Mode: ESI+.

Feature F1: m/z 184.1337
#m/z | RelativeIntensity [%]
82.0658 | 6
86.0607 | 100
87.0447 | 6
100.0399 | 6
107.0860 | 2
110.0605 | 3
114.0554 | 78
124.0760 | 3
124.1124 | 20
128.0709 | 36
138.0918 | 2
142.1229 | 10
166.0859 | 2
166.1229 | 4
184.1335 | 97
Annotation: Ion formula C10H18NO2+; adduct and structure open. (p = 0.99). Retention time: 3.2 min.
Fragment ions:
  82.0658 = C5H8N+
  86.0607 = C4H8NO+ (loss of C6H10O)
  87.0447 = C4H7O2+ (loss of C6H11N)
  100.0399 = C4H6NO2+ (loss of C6H12)
  114.0554 = C5H8NO2+ (loss of C5H10)
  124.1124 = C8H14N+ (loss of C2H4O2)
  128.0709 = C6H10NO2+ (loss of C4H8)
  142.1229 = C8H16NO+ (loss of C2H2O)
  184.1335 = precursor

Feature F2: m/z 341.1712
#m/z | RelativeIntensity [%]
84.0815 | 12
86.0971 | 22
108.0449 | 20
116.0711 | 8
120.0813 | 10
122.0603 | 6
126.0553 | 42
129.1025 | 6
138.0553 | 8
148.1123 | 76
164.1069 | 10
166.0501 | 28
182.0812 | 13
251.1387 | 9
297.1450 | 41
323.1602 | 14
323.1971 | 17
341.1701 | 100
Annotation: Ion formula probably C16H25N2O6+. (p = 0.82). Retention time: 3.2 min.
Fragment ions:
  84.0815 = C5H10N+
  86.0971 = C5H12N+
  108.0449 = C6H6NO+
  116.0711 = C5H10NO2+
  120.0813 = C8H10N+
  122.0603 = C7H8NO+
  126.0553 = C6H8NO2+
  129.1025 = C6H13N2O+
  138.0553 = C7H8NO2+
  148.1123 = C10H14N+
  164.1069 = C10H14NO+
  166.0501 = C8H8NO3+
  182.0812 = C9H12NO3+
  251.1387 = C13H19N2O3+ (loss of C3H6O3)
  297.1450 = C14H21N2O5+ (loss of C2H4O)
  323.1602 = C16H23N2O5+ (loss of H2O)
  341.1701 = precursor

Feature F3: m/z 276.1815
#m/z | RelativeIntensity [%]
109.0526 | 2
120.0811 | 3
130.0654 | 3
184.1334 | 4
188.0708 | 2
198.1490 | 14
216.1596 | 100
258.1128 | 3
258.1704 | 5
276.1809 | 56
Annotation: C13H26NO5+; most likely C13H25NO5 as [M+H]+. No structure assigned. (p = 0.93). Retention time: 3.2 min.
Fragment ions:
  198.1490 = C11H20NO2+ (loss of C2H6O3)
  216.1596 = C11H22NO3+ (loss of C2H4O2)
  258.1704 = C13H24NO4+ (loss of H2O)
  276.1809 = precursor

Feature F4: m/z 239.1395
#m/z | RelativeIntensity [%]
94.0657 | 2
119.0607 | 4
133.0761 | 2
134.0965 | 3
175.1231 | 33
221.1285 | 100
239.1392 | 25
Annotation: C12H19N2O3+; most likely C12H18N2O3 as [M+H]+. No structure assigned. (p = 0.83). Retention time: 3.2 min.
Fragment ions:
  175.1231 = C11H15N2+ (loss of CH2O2 + H2O)
  221.1285 = C12H17N2O2+ (loss of H2O)
  239.1392 = precursor

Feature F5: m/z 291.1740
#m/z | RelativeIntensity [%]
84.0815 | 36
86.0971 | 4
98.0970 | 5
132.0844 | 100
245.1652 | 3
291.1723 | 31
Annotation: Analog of Met-Leu (CSCCC(N)C(=O)NC(CC(C)C)C(=O)O); mass difference +28.0313, +C2H4. Ion C13H27N2O3S+, neutral C13H26N2O3S. The scaffold is a hypothesis. Retention time: 3.1 min.
Fragment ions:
  84.0815 = C5H10N+
  86.0971 = C5H12N+
  98.0970 = C6H12N+
  132.0844 = C6H14NS+
  291.1723 = precursor

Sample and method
Sample origin: Mus musculus
Mass spectrometer: Q Exactive
Preparation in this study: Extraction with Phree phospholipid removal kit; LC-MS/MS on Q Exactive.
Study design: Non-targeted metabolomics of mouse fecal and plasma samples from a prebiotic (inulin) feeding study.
Treatment: inulin prebiotic
Extract: Phree phospholipid removal kit
Material: feces
Title: Plasma and Fecal Samples
